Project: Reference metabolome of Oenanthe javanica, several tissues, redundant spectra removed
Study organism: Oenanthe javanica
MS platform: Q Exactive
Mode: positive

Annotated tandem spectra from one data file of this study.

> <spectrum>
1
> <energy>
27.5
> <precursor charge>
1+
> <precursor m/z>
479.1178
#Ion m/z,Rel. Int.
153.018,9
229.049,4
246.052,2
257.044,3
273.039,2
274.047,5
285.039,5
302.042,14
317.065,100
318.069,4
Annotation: [M+H]+ of Isorhamnetin-3-O-glucoside (C22H22O12); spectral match. COc1cc(-c2oc3cc(O)cc(O)c3c(=O)c2OC2OC(CO)C(O)C(O)C2O)ccc1O Regioisomers cannot be ruled out by MS2.
Annotated peaks: 153.018: C7H5O4+ | 229.049: C13H9O4+ | 257.044: C14H9O5+ | 285.039: C15H9O6+ | 302.042: C15H10O7+•

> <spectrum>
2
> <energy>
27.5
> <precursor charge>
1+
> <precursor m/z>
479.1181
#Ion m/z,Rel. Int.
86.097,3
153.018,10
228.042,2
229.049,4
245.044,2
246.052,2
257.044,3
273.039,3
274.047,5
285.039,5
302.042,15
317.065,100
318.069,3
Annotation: Neutral formula C22H22O12 ([M+H]+); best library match Isorhamnetin-3-O-glucoside, SMILES COc1cc(-c2oc3cc(O)cc(O)c3c(=O)c2OC2OC(CO)C(O)C(O)C2O)ccc1O. Isomers are not excluded.
Annotated peaks: 153.018: C7H5O4+ | 229.049: C13H9O4+ | 245.044: C13H9O5+ | 257.044: C14H9O5+ | 273.039: C14H9O6+ | 285.039: C15H9O6+ | 302.042: C15H10O7+• | 317.065: C16H13O7+

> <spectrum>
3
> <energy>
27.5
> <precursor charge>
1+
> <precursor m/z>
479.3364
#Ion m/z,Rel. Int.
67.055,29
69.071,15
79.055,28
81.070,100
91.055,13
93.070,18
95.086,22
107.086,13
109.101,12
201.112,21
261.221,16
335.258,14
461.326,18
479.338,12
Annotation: The ion is C28H47O6+.
Annotated peaks: 67.055: C5H7+ | 69.071: C5H9+ | 79.055: C6H7+ | 81.070: C6H9+ | 91.055: C7H7+ | 93.070: C7H9+ | 95.086: C7H11+ | 107.086: C8H11+ | 109.101: C8H13+ | 201.112: C10H17O4+ | 261.221: C18H29O+ | 335.258: C21H35O3+ | 461.326: C28H45O5+ (loss of H2O) | 479.338: precursor

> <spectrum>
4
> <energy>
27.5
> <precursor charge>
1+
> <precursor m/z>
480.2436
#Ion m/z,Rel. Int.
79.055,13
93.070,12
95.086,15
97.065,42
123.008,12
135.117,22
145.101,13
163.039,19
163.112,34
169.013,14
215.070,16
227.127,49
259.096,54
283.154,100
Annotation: C21H38NO11+; most likely C21H34O11 as [M+NH4]+. No structure assigned.
Annotated peaks: 79.055: C6H7+ | 93.070: C7H9+ | 95.086: C7H11+ | 97.065: C6H9O+ | 135.117: C10H15+ | 145.101: C11H13+ | 163.039: C9H7O3+ | 163.112: C11H15O+ | 169.013: C7H5O5+ | 215.070: C13H11O3+ | 227.127: C12H19O4+ | 259.096: C15H15O4+ | 283.154: C15H23O5+

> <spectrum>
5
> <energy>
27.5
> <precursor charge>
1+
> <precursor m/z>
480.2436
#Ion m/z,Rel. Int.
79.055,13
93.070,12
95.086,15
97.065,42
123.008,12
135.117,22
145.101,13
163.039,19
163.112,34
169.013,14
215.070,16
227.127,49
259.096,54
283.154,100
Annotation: C21H38NO11+; most likely C21H34O11 as [M+NH4]+. No structure assigned.
Annotated peaks: 79.055: C6H7+ | 93.070: C7H9+ | 95.086: C7H11+ | 97.065: C6H9O+ | 135.117: C10H15+ | 145.101: C11H13+ | 163.039: C9H7O3+ | 163.112: C11H15O+ | 169.013: C7H5O5+ | 215.070: C13H11O3+ | 227.127: C12H19O4+ | 259.096: C15H15O4+ | 283.154: C15H23O5+

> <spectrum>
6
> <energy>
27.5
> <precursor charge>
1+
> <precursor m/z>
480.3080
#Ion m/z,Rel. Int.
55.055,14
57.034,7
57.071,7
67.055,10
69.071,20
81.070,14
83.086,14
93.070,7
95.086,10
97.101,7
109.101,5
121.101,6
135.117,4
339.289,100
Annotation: [M+H]+ of LPE 18:1, C23H46NO7P (rule-based lipid annotation).
Annotated peaks: 55.055: C4H7+ | 57.034: C3H5O+ | 57.071: C4H9+ | 67.055: C5H7+ | 69.071: C5H9+ | 81.070: C6H9+ | 83.086: C6H11+ | 93.070: C7H9+ | 95.086: C7H11+ | 97.101: C7H13+ | 109.101: C8H13+ | 121.101: C9H13+ | 135.117: C10H15+ | 339.289: C21H39O3+

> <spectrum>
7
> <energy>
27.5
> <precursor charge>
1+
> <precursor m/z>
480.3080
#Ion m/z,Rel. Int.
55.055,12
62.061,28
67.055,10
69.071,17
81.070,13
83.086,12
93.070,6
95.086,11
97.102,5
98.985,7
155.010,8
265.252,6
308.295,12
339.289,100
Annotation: LPE 18:1, C23H46NO7P, [M+H]+; lysophosphatidylethanolamine by its class-specific fragments. The chain is known only by its carbons and double bonds.
Annotated peaks: 55.055: C4H7+ | 62.061: C2H8NO+ | 67.055: C5H7+ | 69.071: C5H9+ | 81.070: C6H9+ | 83.086: C6H11+ | 93.070: C7H9+ | 95.086: C7H11+ | 97.102: C7H13+ | 98.985: H4O4P+ | 155.010: C3H8O5P+ | 265.252: C18H33O+ | 308.295: C20H38NO+ | 339.289: C21H39O3+

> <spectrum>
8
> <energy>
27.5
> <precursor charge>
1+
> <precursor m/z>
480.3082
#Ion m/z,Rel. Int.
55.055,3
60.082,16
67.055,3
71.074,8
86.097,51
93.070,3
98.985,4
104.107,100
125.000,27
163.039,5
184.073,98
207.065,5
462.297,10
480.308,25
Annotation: Level 3: LPC 15:1 | C23H46NO7P | [M+H]+. Double-bond position and branching are not determined.
Annotated peaks: 60.082: C3H10N+ | 86.097: C5H12N+ | 104.107: C5H14NO+ | 125.000: C2H6O4P+ | 163.039: C9H7O3+ | 184.073: C5H15NO4P+ | 207.065: C11H11O4+ | 480.308: precursor

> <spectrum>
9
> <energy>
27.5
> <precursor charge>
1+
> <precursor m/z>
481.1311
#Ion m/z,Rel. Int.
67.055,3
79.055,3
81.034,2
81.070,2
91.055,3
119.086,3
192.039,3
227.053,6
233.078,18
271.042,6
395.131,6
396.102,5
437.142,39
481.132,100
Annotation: C20H26NaO12+; most likely C20H26O12 as [M+Na]+. No structure assigned.
Annotated peaks: 67.055: C5H7+ | 79.055: C6H7+ | 81.034: C5H5O+ | 81.070: C6H9+ | 91.055: C7H7+ | 119.086: C9H11+ | 227.053: C8H12NaO6+ | 233.078: C11H14NaO4+ | 271.042: C9H12NaO8+ | 395.131: C17H24NaO9+ (loss of C3H2O3) | 396.102: C16H21NaO10+• | 437.142: C19H26NaO10+ (loss of CO2) | 481.132: precursor

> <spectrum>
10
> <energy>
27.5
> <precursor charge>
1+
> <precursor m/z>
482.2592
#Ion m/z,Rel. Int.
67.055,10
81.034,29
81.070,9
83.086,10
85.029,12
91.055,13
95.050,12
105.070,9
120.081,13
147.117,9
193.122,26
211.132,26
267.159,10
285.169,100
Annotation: C21H40NO11+; most likely C21H36O11 as [M+NH4]+. No structure assigned.
Annotated peaks: 67.055: C5H7+ | 81.034: C5H5O+ | 81.070: C6H9+ | 83.086: C6H11+ | 85.029: C4H5O2+ | 91.055: C7H7+ | 95.050: C6H7O+ | 105.070: C8H9+ | 147.117: C11H15+ | 193.122: C12H17O2+ | 211.132: C12H19O3+ | 285.169: C15H25O5+

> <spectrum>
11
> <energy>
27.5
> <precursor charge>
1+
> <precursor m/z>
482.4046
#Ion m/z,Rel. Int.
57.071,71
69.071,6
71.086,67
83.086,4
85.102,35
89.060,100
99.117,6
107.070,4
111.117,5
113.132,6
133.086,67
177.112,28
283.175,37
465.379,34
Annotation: C25H56NO7+; most likely C25H52O7 as [M+NH4]+. No structure assigned.
Annotated peaks: 57.071: C4H9+ | 69.071: C5H9+ | 71.086: C5H11+ | 83.086: C6H11+ | 85.102: C6H13+ | 99.117: C7H15+ | 107.070: C4H11O3+ | 111.117: C8H15+ | 113.132: C8H17+ | 283.175: C12H27O7+ | 465.379: C25H53O7+ (loss of NH3)
Candidates for C25H52O7 [M+NH4]+, with the chance of each: CCCCCCCCCCCCCOCCOCCOCCOCCOCCOCCO 30% | CC(C)CCCCCCCCCCOCCOCCOCCOCCOCCOCCO 10% | something else 60%

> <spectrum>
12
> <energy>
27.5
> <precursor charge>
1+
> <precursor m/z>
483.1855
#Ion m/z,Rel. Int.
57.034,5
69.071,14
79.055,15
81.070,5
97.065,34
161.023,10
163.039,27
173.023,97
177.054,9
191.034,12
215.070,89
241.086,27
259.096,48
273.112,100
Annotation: C23H31O11+; most likely C23H30O11 as [M+H]+. No structure assigned.
Annotated peaks: 57.034: C3H5O+ | 69.071: C5H9+ | 79.055: C6H7+ | 81.070: C6H9+ | 97.065: C6H9O+ | 161.023: C9H5O3+ | 163.039: C9H7O3+ | 177.054: C10H9O3+ | 191.034: C10H7O4+ | 215.070: C13H11O3+ | 241.086: C15H13O3+ | 259.096: C15H15O4+ | 273.112: C16H17O4+

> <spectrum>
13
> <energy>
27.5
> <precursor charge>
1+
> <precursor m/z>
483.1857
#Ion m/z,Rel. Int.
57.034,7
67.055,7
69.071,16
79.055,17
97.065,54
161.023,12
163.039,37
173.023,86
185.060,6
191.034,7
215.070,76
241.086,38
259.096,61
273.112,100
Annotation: C23H31O11+; most likely C23H30O11 as [M+H]+. No structure assigned.
Annotated peaks: 57.034: C3H5O+ | 67.055: C5H7+ | 69.071: C5H9+ | 79.055: C6H7+ | 97.065: C6H9O+ | 161.023: C9H5O3+ | 163.039: C9H7O3+ | 185.060: C12H9O2+ | 191.034: C10H7O4+ | 215.070: C13H11O3+ | 241.086: C15H13O3+ | 259.096: C15H15O4+ | 273.112: C16H17O4+

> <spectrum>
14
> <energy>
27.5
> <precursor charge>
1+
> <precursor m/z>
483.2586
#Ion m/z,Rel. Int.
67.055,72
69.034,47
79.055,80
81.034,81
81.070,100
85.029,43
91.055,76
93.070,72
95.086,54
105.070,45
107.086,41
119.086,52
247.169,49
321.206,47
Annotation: The ion is C25H39O9+.
Annotated peaks: 67.055: C5H7+ | 69.034: C4H5O+ | 79.055: C6H7+ | 81.034: C5H5O+ | 81.070: C6H9+ | 85.029: C4H5O2+ | 91.055: C7H7+ | 93.070: C7H9+ | 95.086: C7H11+ | 105.070: C8H9+ | 107.086: C8H11+ | 119.086: C9H11+ | 247.169: C16H23O2+ | 321.206: C19H29O4+

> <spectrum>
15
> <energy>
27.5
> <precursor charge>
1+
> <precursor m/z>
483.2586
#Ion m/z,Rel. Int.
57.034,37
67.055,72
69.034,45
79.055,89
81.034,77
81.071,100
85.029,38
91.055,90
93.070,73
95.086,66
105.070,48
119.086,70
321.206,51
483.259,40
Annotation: The ion is C25H39O9+.
Annotated peaks: 57.034: C3H5O+ | 67.055: C5H7+ | 69.034: C4H5O+ | 79.055: C6H7+ | 81.034: C5H5O+ | 81.071: C6H9+ | 85.029: C4H5O2+ | 91.055: C7H7+ | 93.070: C7H9+ | 95.086: C7H11+ | 105.070: C8H9+ | 119.086: C9H11+ | 321.206: C19H29O4+ | 483.259: precursor

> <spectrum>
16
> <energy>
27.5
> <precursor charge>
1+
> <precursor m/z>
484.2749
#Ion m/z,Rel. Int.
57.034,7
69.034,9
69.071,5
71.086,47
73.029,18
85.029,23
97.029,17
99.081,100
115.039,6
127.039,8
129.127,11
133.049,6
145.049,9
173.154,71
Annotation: C21H42NO11+; most likely C21H38O11 as [M+NH4]+. No structure assigned. Class: Fatty Acyls.
Annotated peaks: 57.034: C3H5O+ | 69.034: C4H5O+ | 69.071: C5H9+ | 71.086: C5H11+ | 73.029: C3H5O2+ | 85.029: C4H5O2+ | 97.029: C5H5O2+ | 99.081: C6H11O+ | 115.039: C5H7O3+ | 127.039: C6H7O3+ | 129.127: C8H17O+ | 133.049: C5H9O4+ | 145.049: C6H9O4+ | 173.154: C10H21O2+

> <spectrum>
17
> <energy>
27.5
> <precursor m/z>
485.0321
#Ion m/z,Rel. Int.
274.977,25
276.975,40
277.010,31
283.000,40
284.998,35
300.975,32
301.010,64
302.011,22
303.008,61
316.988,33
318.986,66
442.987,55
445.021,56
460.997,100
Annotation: Unassigned.

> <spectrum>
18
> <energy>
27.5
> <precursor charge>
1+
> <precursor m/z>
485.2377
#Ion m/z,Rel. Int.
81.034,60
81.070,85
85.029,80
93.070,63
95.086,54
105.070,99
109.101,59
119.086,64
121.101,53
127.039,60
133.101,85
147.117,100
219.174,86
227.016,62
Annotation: The ion is C24H37O10+.
Annotated peaks: 81.034: C5H5O+ | 81.070: C6H9+ | 85.029: C4H5O2+ | 93.070: C7H9+ | 95.086: C7H11+ | 105.070: C8H9+ | 109.101: C8H13+ | 119.086: C9H11+ | 121.101: C9H13+ | 127.039: C6H7O3+ | 133.101: C10H13+ | 147.117: C11H15+ | 219.174: C15H23O+

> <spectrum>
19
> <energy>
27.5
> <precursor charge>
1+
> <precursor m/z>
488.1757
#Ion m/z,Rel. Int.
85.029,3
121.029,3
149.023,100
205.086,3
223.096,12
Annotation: C21H30NO12+; most likely C21H26O12 as [M+NH4]+. No structure assigned. Class: Carboxylic acids and derivatives.
Annotated peaks: 149.023: C8H5O3+ | 223.096: C12H15O4+
Candidates for C21H26O12 [M+NH4]+, with the chance of each: CCCCOC(=O)c1ccccc1C(=O)OC1OC(COC(=O)CC(=O)O)C(O)C(O)C1O (in silico) 17% | something else 83%

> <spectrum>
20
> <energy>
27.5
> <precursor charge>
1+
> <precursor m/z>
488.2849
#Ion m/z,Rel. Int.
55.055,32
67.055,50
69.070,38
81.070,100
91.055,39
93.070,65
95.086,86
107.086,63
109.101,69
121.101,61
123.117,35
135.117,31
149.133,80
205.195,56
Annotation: C24H42NO9+; most likely C24H38O9 as [M+NH4]+. No structure assigned.
Annotated peaks: 55.055: C4H7+ | 67.055: C5H7+ | 69.070: C5H9+ | 81.070: C6H9+ | 91.055: C7H7+ | 93.070: C7H9+ | 95.086: C7H11+ | 107.086: C8H11+ | 109.101: C8H13+ | 121.101: C9H13+ | 123.117: C9H15+ | 135.117: C10H15+ | 149.133: C11H17+ | 205.195: C15H25+
Candidates for C24H38O9 [M+NH4]+, with the chance of each: CC(C)=CCCC(C)=CCCC(C)=CCOC1OC(COC(=O)CC(=O)O)C(O)C(O)C1O (in silico) 11% | C=CC(C)(CCC=C(C)CCC=C(C)C)OC1OC(COC(=O)CC(=O)O)C(O)C(O)C1O (in silico) 4% | something else 85%

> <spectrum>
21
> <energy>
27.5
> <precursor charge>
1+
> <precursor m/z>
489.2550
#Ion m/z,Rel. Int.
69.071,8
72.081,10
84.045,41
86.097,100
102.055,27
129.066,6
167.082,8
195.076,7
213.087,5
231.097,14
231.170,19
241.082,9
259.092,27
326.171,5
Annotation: C21H37N4O9+; most likely C21H36N4O9 as [M+H]+. No structure assigned. Class: Polypeptides.
Annotated peaks: 69.071: C5H9+ | 72.081: C4H10N+ | 84.045: C4H6NO+ | 86.097: C5H12N+ | 102.055: C4H8NO2+ | 129.066: C5H9N2O2+ | 167.082: C8H11N2O2+ | 195.076: C9H11N2O3+ | 213.087: C9H13N2O4+ | 231.097: C9H15N2O5+ | 231.170: C11H23N2O3+ | 241.082: C10H13N2O5+ | 259.092: C10H15N2O6+ | 326.171: C15H24N3O5+

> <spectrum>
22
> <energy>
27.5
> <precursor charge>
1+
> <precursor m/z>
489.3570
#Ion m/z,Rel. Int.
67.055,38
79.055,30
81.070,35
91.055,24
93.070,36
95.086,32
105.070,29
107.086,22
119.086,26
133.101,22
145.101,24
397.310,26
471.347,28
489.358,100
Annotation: The ion is C30H49O5+.
Annotated peaks: 67.055: C5H7+ | 79.055: C6H7+ | 81.070: C6H9+ | 91.055: C7H7+ | 93.070: C7H9+ | 95.086: C7H11+ | 105.070: C8H9+ | 107.086: C8H11+ | 119.086: C9H11+ | 133.101: C10H13+ | 145.101: C11H13+ | 397.310: C27H41O2+ (loss of C3H8O3) | 471.347: C30H47O4+ (loss of H2O) | 489.358: precursor

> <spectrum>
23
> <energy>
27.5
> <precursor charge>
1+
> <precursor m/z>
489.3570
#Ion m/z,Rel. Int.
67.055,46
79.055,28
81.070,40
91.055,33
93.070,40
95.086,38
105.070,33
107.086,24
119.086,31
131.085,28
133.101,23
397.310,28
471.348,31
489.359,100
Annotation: The ion is C30H49O5+.
Annotated peaks: 67.055: C5H7+ | 79.055: C6H7+ | 81.070: C6H9+ | 91.055: C7H7+ | 93.070: C7H9+ | 95.086: C7H11+ | 105.070: C8H9+ | 107.086: C8H11+ | 119.086: C9H11+ | 131.085: C10H11+ | 133.101: C10H13+ | 397.310: C27H41O2+ (loss of C3H8O3) | 471.348: C30H47O4+ (loss of H2O) | 489.359: precursor

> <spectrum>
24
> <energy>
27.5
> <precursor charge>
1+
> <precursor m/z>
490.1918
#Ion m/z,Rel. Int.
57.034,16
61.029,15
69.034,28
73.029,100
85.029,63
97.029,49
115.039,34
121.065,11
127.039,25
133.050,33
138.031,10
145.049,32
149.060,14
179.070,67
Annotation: C21H32NO12+; most likely C21H28O12 as [M+NH4]+. No structure assigned. Class: Organooxygen compounds.
Annotated peaks: 57.034: C3H5O+ | 61.029: C2H5O2+ | 69.034: C4H5O+ | 73.029: C3H5O2+ | 85.029: C4H5O2+ | 97.029: C5H5O2+ | 115.039: C5H7O3+ | 121.065: C8H9O+ | 127.039: C6H7O3+ | 133.050: C5H9O4+ | 145.049: C6H9O4+ | 149.060: C9H9O2+ | 179.070: C10H11O3+

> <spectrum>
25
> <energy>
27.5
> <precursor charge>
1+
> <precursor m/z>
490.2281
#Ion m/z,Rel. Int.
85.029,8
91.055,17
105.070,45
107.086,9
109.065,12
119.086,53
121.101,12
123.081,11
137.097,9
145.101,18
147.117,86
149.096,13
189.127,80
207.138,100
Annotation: The ion is C22H36NO11+.
Annotated peaks: 85.029: C4H5O2+ | 91.055: C7H7+ | 105.070: C8H9+ | 107.086: C8H11+ | 109.065: C7H9O+ | 119.086: C9H11+ | 121.101: C9H13+ | 123.081: C8H11O+ | 137.097: C9H13O+ | 145.101: C11H13+ | 147.117: C11H15+ | 149.096: C10H13O+ | 189.127: C13H17O+ | 207.138: C13H19O2+

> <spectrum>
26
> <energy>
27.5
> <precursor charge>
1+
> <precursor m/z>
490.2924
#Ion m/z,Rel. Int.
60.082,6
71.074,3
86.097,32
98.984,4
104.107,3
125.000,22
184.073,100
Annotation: LPC 16:3, C24H44NO7P, [M+H]+; lysophosphatidylcholine by its class-specific fragments.
Annotated peaks: 60.082: C3H10N+ | 86.097: C5H12N+ | 125.000: C2H6O4P+ | 184.073: C5H15NO4P+

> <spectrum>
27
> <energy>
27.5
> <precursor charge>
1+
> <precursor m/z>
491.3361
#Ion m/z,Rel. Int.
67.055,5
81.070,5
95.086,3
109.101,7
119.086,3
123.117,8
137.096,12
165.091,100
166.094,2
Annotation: Best ion formula, uncertain: C29H47O6+. Class: Prenol lipids.
Annotated peaks: 67.055: C5H7+ | 81.070: C6H9+ | 109.101: C8H13+ | 123.117: C9H15+ | 137.096: C9H13O+ | 165.091: C10H13O2+

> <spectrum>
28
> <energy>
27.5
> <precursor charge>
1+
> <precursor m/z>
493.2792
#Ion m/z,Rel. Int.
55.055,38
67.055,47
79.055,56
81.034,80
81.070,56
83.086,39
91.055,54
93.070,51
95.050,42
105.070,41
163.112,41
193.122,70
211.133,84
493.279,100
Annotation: Best ion formula, uncertain: C27H41O8+.
Annotated peaks: 55.055: C4H7+ | 67.055: C5H7+ | 79.055: C6H7+ | 81.034: C5H5O+ | 81.070: C6H9+ | 83.086: C6H11+ | 91.055: C7H7+ | 93.070: C7H9+ | 95.050: C6H7O+ | 105.070: C8H9+ | 163.112: C11H15O+ | 193.122: C12H17O2+ | 211.133: C12H19O3+ | 493.279: precursor

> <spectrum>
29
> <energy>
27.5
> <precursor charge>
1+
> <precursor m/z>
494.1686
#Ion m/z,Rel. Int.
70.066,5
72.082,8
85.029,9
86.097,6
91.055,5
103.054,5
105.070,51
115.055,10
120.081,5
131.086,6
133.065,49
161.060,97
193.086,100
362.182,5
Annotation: Precursor ion composition C20H32NO11S+; no structure assigned.
Annotated peaks: 85.029: C4H5O2+ | 91.055: C7H7+ | 103.054: C8H7+ | 105.070: C8H9+ | 115.055: C9H7+ | 131.086: C10H11+ | 133.065: C9H9O+ | 161.060: C10H9O2+ | 193.086: C11H13O3+ | 362.182: C16H28NO8+

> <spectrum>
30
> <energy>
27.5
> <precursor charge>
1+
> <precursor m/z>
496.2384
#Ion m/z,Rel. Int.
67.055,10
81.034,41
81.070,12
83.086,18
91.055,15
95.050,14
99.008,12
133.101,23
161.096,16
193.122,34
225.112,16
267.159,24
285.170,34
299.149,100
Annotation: C21H38NO12+; most likely C21H34O12 as [M+NH4]+. No structure assigned.
Annotated peaks: 67.055: C5H7+ | 81.034: C5H5O+ | 81.070: C6H9+ | 83.086: C6H11+ | 91.055: C7H7+ | 95.050: C6H7O+ | 99.008: C4H3O3+ | 133.101: C10H13+ | 161.096: C11H13O+ | 193.122: C12H17O2+ | 225.112: C12H17O4+ | 267.159: C15H23O4+ | 285.170: C15H25O5+ | 299.149: C15H23O6+
